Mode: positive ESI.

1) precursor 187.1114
63.0954	2
67.9482	1
74.0849	2
88.0215	7
117.0698	29	C9H9+ (C4H6O lost)
131.0855	3	C10H11+ (C3H4O lost)
145.0649	19	C10H9O+ (C3H6 lost)
145.1012	12	C11H13+ (C2H2O lost)
159.1170	12	C12H15+ (CO lost)
162.0619	4
172.0885	4	C12H12O+•
184.7971	2
187.1116	100	C13H15O+ precursor
Call: Composition C13H15O+; not identified further. (p = 1.00). Observed at 6.1 min.

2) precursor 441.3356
81.0700	24	C6H9+
95.0854	49	C7H11+
109.1011	22	C8H13+
119.0854	37	C9H11+
121.1010	45	C9H13+
133.1012	21	C10H13+
145.1013	32	C11H13+
147.1168	22	C11H15+
149.0961	33	C10H13O+
149.1321	33	C11H17+
161.1324	25	C12H17+
173.1320	31	C13H17+
175.1485	40	C13H19+
177.1637	100	C13H21+
187.1483	60	C14H19+
189.1643	31	C14H21+
201.1638	47	C15H21+
203.1792	39	C15H23+
233.1538	59	C15H21O2+
247.1689	21	C16H23O2+
423.3279	27
441.3372	23	C29H45O3+ precursor
Call: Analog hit: Obeticholic acid | CCC1C(O)C2C3CCC(C(C)CCC(=O)O)C3(C)CCC2C2(C)CCC(O)CC12 | [M+H-2H2O]+ | delta +56.0262 | +C3H4O. Ion formula C29H45O3+. The link is tentative. Observed at 6.4 min.

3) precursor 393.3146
81.0699	18	C6H9+
93.0698	14	C7H9+
95.0856	27	C7H11+
105.0696	16	C8H9+
107.0855	30	C8H11+
109.1009	25	C8H13+
119.0854	22	C9H11+
121.1012	21	C9H13+
135.1168	15	C10H15+
145.1012	20	C11H13+
147.1166	25	C11H15+
149.1322	20	C11H17+
159.1169	17	C12H15+
161.1321	18	C12H17+
163.1479	35	C12H19+
175.1485	15	C13H19+
185.1322	23	C14H17+
187.1485	14	C14H19+
253.1941	30	C19H25+
293.2266	24	C22H29+
375.3036	34	C28H39+ (H2O lost)
393.3150	100	C28H41O+ precursor
Call: Composition C28H41O+; not identified further. (p = 0.90). Observed at 6.1 min.

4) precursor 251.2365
52.9031	4
55.0547	9	C4H7+
57.0702	4	C4H9+
67.0546	29	C5H7+
69.0701	32	C5H9+
81.0700	84	C6H9+
83.0857	37	C6H11+
91.9131	6
93.0696	9	C7H9+
95.0856	100	C7H11+
97.1013	12	C7H13+
107.0850	7	C8H11+
109.1012	32	C8H13+
114.8903	5
121.1012	7	C9H13+
123.1167	12	C9H15+
135.1167	10	C10H15+
137.1321	12	C10H17+
149.1328	7	C11H17+
180.1045	5
233.2262	12	C17H29+ (H2O lost)
251.2368	86	C17H31O+ precursor
Call: Composition C17H31O+; not identified further. (p = 1.00). Observed at 6.0 min.

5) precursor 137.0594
67.0544	2	C5H7+ (C3H2O2 lost)
69.0337	2	C4H5O+ (C4H4O lost)
70.9418	1
79.0541	4	C6H7+ (C2H2O2 lost)
81.0700	12	C6H9+ (C2O2 lost)
95.0854	4
96.0444	5
105.8608	1
109.0648	17	C7H9O+ (CO lost)
137.0596	100	C8H9O2+ precursor
Call: Composition C8H9O2+; not identified further. (p = 1.00). Observed at 6.0 min.

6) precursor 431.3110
60.0448	5	C2H6NO+
83.0861	3
106.0498	24	C3H8NO3+
116.0344	20	C4H6NO3+
145.0607	100	C5H9N2O3+
163.0720	3
280.2631	6	C18H34NO+
283.1436	3
298.2747	14	C18H36NO2+
326.2675	13
348.7963	4
395.2919	5
413.3012	16	C22H41N2O5+ (H2O lost)
418.3002	3
Call: Likely formula C22H42N2O6 ([M+H]+, ion C22H43N2O6+). Class: Carboxylic acids and derivatives. (p = 0.98). Observed at 6.3 min.
Possible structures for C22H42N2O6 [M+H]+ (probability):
  N-3-hydroxy-13-methyl-hexadecanoyl glycyl-serine, CC(C)CCCCCCCCCCCC(O)CC(=O)NCC(=O)NC(CO)C(=O)O (0.30)
  CCCCCCCCCCCCCCC(O)CC(=O)NCC(=O)NC(CO)C(=O)O (in silico) (0.03)
  CCCC(C)CCCCCCCCCC(O)CC(=O)NCC(=O)NC(CO)C(=O)O (0.03)
  not listed (0.64)

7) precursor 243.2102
67.0545	5	C5H7+
81.0699	6	C6H9+
93.0698	5	C7H9+
95.0855	8	C7H11+
105.0697	6	C8H9+
107.0854	5	C8H11+
109.1011	8	C8H13+
119.0856	9	C9H11+
121.1011	15	C9H13+
131.0855	12	C10H11+
133.1011	11	C10H13+
135.1166	9	C10H15+
145.1009	8	C11H13+ (C7H14 lost)
147.1167	19	C11H15+ (C7H12 lost)
149.1324	5	C11H17+ (C7H10 lost)
159.1172	9	C12H15+ (C6H12 lost)
161.1323	24	C12H17+ (C6H10 lost)
173.1323	12	C13H17+ (C5H10 lost)
175.1480	4	C13H19+ (C5H8 lost)
187.1479	10	C14H19+ (C4H8 lost)
201.1634	5	C15H21+ (C3H6 lost)
243.2105	100	C18H27+ precursor
Call: Composition C18H27+; not identified further. (p = 1.00). Observed at 6.2 min.

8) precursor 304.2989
58.0656	16	C3H8N+
91.0542	63	C7H7+
212.2369	27	C14H30N+ (C7H8 lost)
304.2993	100	C21H38N+ precursor
Call: Benzododecinium, CCCCCCCCCCCC[N+](C)(C)Cc1ccccc1 or a close isomer (C21H38N, [M]+). Class: Benzene and substituted derivatives. (p = 0.97). Observed at 6.2 min.
Possible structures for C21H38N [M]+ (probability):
  Benzododecinium, CCCCCCCCCCCC[N+](C)(C)Cc1ccccc1 (0.97)
  not listed (0.03)

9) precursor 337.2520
67.0546	6	C5H7+
81.0701	13	C6H9+
93.0695	7	C7H9+
95.0853	27	C7H11+
105.0703	7	C8H9+
105.8847	6
107.0855	28	C8H11+
109.1012	27	C8H13+
119.0853	9	C9H11+
121.1010	25	C9H13+
133.1012	12	C10H13+
143.0869	7
145.1013	10	C11H13+
157.1013	8	C12H13+
161.0961	9	C11H13O+
173.1333	7	C13H17+
175.1484	11	C13H19+
197.1328	7	C15H17+
209.1329	8	C16H17+
309.2564	7	C23H33+ (CO lost)
319.2410	14	C24H31+ (H2O lost)
337.2531	100	C24H33O+ precursor
Call: Composition C24H33O+; not identified further. (p = 0.99). Observed at 6.4 min.

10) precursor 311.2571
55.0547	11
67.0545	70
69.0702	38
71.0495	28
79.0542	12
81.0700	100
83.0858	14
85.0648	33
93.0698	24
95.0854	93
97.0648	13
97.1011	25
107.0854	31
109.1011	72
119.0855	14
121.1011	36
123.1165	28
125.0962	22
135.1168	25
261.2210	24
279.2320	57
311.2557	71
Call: No confident match or formula. Observed at 6.2 min.

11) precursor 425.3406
81.0700	32	C6H9+
95.0854	76	C7H11+
107.0855	39	C8H11+
109.1011	79	C8H13+
119.0855	29	C9H11+
121.1011	65	C9H13+
123.1169	26	C9H15+
133.1012	45	C10H13+
135.1167	53	C10H15+
145.1012	15	C11H13+
147.1168	32	C11H15+
149.0960	24	C10H13O+
149.1323	67	C11H17+
159.1168	31	C12H15+
161.1324	72	C12H17+
175.1482	38	C13H19+
177.1635	32	C13H21+
187.1479	24	C14H19+
189.1640	26	C14H21+
193.1224	23
203.1798	25	C15H23+
425.3411	100	C29H45O2+ precursor
Call: Level 3: related to the [M+H]+ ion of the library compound, CC(=CCCC(C)C1CCC2(C)C3=CCC4C(C)(C)C(=O)CCC4(C)C3CCC12C)C(=O)O, with -CH2O (-30.0106 Da). That gives C29H44O2 ([M+H]+). Treat the relationship as a lead only. Observed at 6.4 min.

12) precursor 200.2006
53.9007	2
57.0703	4	C4H9+
74.0965	12	C4H12N+
88.0756	15	C4H10NO+
102.0915	11	C5H12NO+ (C7H14 lost)
109.0573	3
116.1068	4	C6H14NO+ (C6H12 lost)
132.8804	3
190.1777	3
200.2008	100	C12H26NO+ precursor
Call: Likely formula C12H25NO ([M+H]+, ion C12H26NO+). (p = 0.96). Observed at 6.0 min.
Possible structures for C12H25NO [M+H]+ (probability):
  Dodecanamide, CCCCCCCCCCCC(N)=O (0.27)
  4-octylmorpholine, CCCCCCCCN1CCOCC1 (0.06)
  not listed (0.67)

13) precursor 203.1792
81.0698	8	C6H9+
93.0699	6	C7H9+
95.0853	28	C7H11+
105.0698	19	C8H9+ (C7H14 lost)
107.0853	8	C8H11+ (C7H12 lost)
109.1011	19	C8H13+ (C7H10 lost)
111.9682	5
119.0852	24	C9H11+ (C6H12 lost)
121.1012	7	C9H13+ (C6H10 lost)
122.9373	3
129.9789	4
133.1012	18	C10H13+ (C5H10 lost)
143.9161	3
145.1016	5	C11H13+ (C4H10 lost)
147.1166	36	C11H15+ (C4H8 lost)
159.1171	13	C12H15+ (C3H8 lost)
161.0961	4
161.1323	23	C12H17+ (C3H6 lost)
170.1094	4
175.1483	7	C13H19+ (C2H4 lost)
203.1796	100	C15H23+ precursor
Call: Composition C15H23+; not identified further. (p = 1.00). Observed at 6.3 min.

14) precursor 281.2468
55.0547	37	C4H7+
57.0702	11	C4H9+
67.0546	49	C5H7+
69.0702	49	C5H9+
81.0699	59	C6H9+
83.0856	64	C6H11+
93.0698	28	C7H9+
95.0855	100	C7H11+
97.1009	55	C7H13+
99.0803	11	C6H11O+
107.0853	24	C8H11+
109.1011	61	C8H13+
121.1010	49	C9H13+
123.1167	28	C9H15+
135.1166	38	C10H15+
147.1166	11	C11H15+
149.1326	28	C11H17+
161.1323	10
163.1483	11	C12H19+
245.2264	15	C18H29+ (2 H2O lost)
263.2362	40	C18H31O+ (H2O lost)
281.2469	68	C18H33O2+ precursor
Call: Composition C18H33O2+; not identified further. (p = 1.00). Observed at 6.0 min.

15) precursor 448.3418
55.0549	6
60.0812	24	C3H10N+
67.0545	10	C5H7+
81.0699	20	C6H9+
85.0285	100	C4H5O2+
85.8831	5
91.0542	5	C7H7+
93.0697	10	C7H9+
95.0856	26	C7H11+
107.0854	8	C8H11+
119.0853	5	C9H11+
133.1013	7	C10H13+
157.0487	5
371.1571	5
448.3415	63	C27H46NO4+ precursor
Call: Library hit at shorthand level: CAR 20:4 | C27H45NO4 | [M+H]+. (acylcarnitine). Observed at 6.5 min.

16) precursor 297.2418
55.0548	10	C4H7+
67.0545	52	C5H7+
69.0702	27	C5H9+
71.0493	8	C4H7O+
79.0546	9	C6H7+
81.0700	75	C6H9+
83.0855	9	C6H11+
93.0697	23	C7H9+
95.0855	83	C7H11+
97.0646	9	C6H9O+
97.1012	9	C7H13+
107.0857	10	C8H11+
109.1012	46	C8H13+
121.1011	38	C9H13+
123.1167	29	C9H15+
135.1167	27	C10H15+
139.1115	9	C9H15O+
147.1172	9	C11H15+
232.9282	30
261.2210	34	C18H29O+ (2 H2O lost)
279.2311	100	C18H31O2+ (H2O lost)
297.2408	9	C18H33O3+ precursor
Call: Composition C18H33O3+; not identified further. (p = 1.00). Observed at 6.2 min.

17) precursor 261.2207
67.0545	7	C5H7+
69.0701	5	C5H9+
79.0545	16	C6H7+
81.0700	21	C6H9+
91.0541	6	C7H7+
93.0696	25	C7H9+
95.0855	18	C7H11+
107.0855	14	C8H11+
109.1010	5	C8H13+
119.0858	6	C9H11+
121.1009	31	C9H13+
131.0852	7	C10H11+
133.1010	13	C10H13+
135.1170	20	C10H15+
145.1015	6	C11H13+
147.1169	14	C11H15+
149.1322	6	C11H17+
161.1320	16	C12H17+
173.1333	6	C13H17+ (C5H12O lost)
187.1470	5
243.2104	23	C18H27+ (H2O lost)
261.2213	100	C18H29O+ precursor
Call: Composition C18H29O+; not identified further. (p = 1.00). Observed at 6.2 min.

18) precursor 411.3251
81.0699	10	C6H9+
93.0697	10	C7H9+
95.0854	19	C7H11+
107.0856	23	C8H11+
109.1011	39	C8H13+
119.0855	17	C9H11+
121.1011	18	C9H13+
133.1009	19	C10H13+
135.1167	21	C10H15+
147.1167	15	C11H15+
149.0960	100	C10H13O+
149.1323	10	C11H17+
173.1324	12	C13H17+
175.1482	25	C13H19+
187.1482	10	C14H19+
189.1635	17	C14H21+
193.1588	10	C13H21O+
213.1631	10	C16H21+
217.1588	14	C15H21O+
309.2569	11	C23H33+
337.2534	13	C24H33O+ (C4H10O lost)
411.3239	16	C28H43O2+ precursor
Call: Composition C28H43O2+; not identified further. (p = 0.99). Observed at 6.4 min.

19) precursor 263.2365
57.0703	14	C4H9+
67.0545	38	C5H7+
69.0701	7	C5H9+
79.0544	6	C6H7+
81.0699	68	C6H9+
83.0856	13	C6H11+
93.0700	19	C7H9+
95.0855	78	C7H11+
97.1012	6	C7H13+
107.0855	14	C8H11+
109.1012	34	C8H13+
119.0854	13	C9H11+
121.1009	24	C9H13+
123.1168	16	C9H15+
133.1011	15	C10H13+
135.1166	15	C10H15+
147.1164	14	C11H15+
149.1327	16	C11H17+
161.1323	13	C12H17+
175.1472	6	C13H19+ (C5H12O lost)
245.2262	38	C18H29+ (H2O lost)
263.2365	100	C18H31O+ precursor
Call: Composition C18H31O+; not identified further. Class: Fatty Acyls. (p = 1.00). Observed at 6.0 min.

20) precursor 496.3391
60.0811	7	C3H10N+
86.0964	20	C5H12N+
104.1069	86	C5H14NO+
124.9997	6	C2H6O4P+
184.0732	100	C5H15NO4P+
313.2734	3
478.3282	4
496.3401	9	C24H51NO7P+ precursor
Call: Lipid: LPC 16:0 (C24H50NO7P, [M+H]+). Branching and the place of the chain on the backbone are not determined. Observed at 6.2 min.

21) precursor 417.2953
106.0498	24	C3H8NO3+
121.9445	7
137.1138	6
145.0607	100	C5H9N2O3+
160.9271	6
203.7872	7
237.2215	11	C16H29O+
239.2084	6
304.2459	7
342.4178	7
381.2781	7
399.2849	13	C21H39N2O5+ (H2O lost)
Call: Likely formula C21H40N2O6 ([M+H]+, ion C21H41N2O6+). Class: Carboxylic acids and derivatives. (p = 0.91). Observed at 6.1 min.
Possible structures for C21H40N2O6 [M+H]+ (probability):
  CCCCCCCCCCCCCC(O)CC(=O)NCC(=O)NC(CO)C(=O)O (in silico) (0.14)
  CC(C)CCCCCCCCCCC(O)CC(=O)NCC(=O)NC(CO)C(=O)O (in silico) (0.06)
  not listed (0.80)

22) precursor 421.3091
81.0698	24	C6H9+
95.0853	37	C7H11+
107.0854	26	C8H11+
109.1012	30	C8H13+
119.0855	39	C9H11+
121.1010	40	C9H13+
145.1009	42	C11H13+
147.1165	30	C11H15+
159.1173	24	C12H15+
161.1324	38	C12H17+
173.1323	25	C13H17+
175.1481	38	C13H19+
177.1638	25	C13H21+
185.1323	67	C14H17+
187.1478	72	C14H19+
189.1635	31	C14H21+
199.1481	35	C15H19+
201.1637	24	C15H21+
229.1225	26	C15H17O2+
231.1382	26	C15H19O2+
233.1541	33	C15H21O2+
421.3093	100	C29H41O2+ precursor
Call: Composition C29H41O2+; not identified further. (p = 0.99). Observed at 6.1 min.

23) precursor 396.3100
50.9005	3
60.0811	13	C3H10N+
73.0535	5
76.9571	5
81.0699	7	C6H9+
85.0285	100	C4H5O2+
91.9933	6
97.1013	7	C7H13+
104.0037	6
135.1172	6	C10H15+
147.1158	7	C11H15+
151.8493	5
173.0061	6
283.1850	6
396.3106	44	C23H42NO4+ precursor
Call: Composition C23H42NO4+; not identified further. Class: Fatty Acyls. (p = 1.00). Observed at 5.9 min.

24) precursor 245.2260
55.0547	4	C4H7+
67.0545	9	C5H7+
69.0701	4	C5H9+
81.0699	17	C6H9+
91.0541	12	C7H7+
93.0699	11	C7H9+
95.0855	20	C7H11+
105.0696	15	C8H9+
107.0853	13	C8H11+
109.1010	11	C8H13+
119.0853	22	C9H11+
121.1010	21	C9H13+
123.1168	7	C9H15+
133.1011	22	C10H13+
135.1168	14	C10H15+
147.1166	23	C11H15+ (C7H14 lost)
149.1326	18	C11H17+ (C7H12 lost)
161.1324	25	C12H17+ (C6H12 lost)
163.1478	12	C12H19+ (C6H10 lost)
175.1480	17	C13H19+ (C5H10 lost)
189.1638	9	C14H21+ (C4H8 lost)
245.2262	100	C18H29+ precursor
Call: Composition C18H29+; not identified further. (p = 1.00). Observed at 6.0 min.

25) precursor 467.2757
81.0704	7	C6H9+
95.0860	6	C7H11+
98.9840	62	H4O4P+
155.0103	100	C3H8O5P+
173.0210	22	C3H10O6P+
191.9437	4
229.0459	6
460.0749	4
Call: Likely formula C22H43O8P ([M+H]+, ion C22H44O8P+). Class: Glycerophospholipids. (p = 0.93). Observed at 6.1 min.

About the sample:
Sample origin: Mus musculus
Mass spectrometer: Q Exactive
Preparation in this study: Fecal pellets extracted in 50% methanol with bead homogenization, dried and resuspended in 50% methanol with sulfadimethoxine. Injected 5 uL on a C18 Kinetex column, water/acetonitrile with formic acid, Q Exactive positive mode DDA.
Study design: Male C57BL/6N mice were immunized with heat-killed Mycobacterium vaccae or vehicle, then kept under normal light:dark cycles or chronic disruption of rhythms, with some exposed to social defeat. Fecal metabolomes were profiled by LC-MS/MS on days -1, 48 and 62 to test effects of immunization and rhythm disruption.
Sample metadata: setting: chronic disruption of rhythms; material: feces; time: day -1; social defeat: SD; strain: C57BL/6N; latitude and longitude as deposited: 40.10 N, 107.25 W; treatment: vehicle (borate-buffered saline); method: C18 reverse phase, positive mode, Q Exactive
Study: ONR Primary - Stool
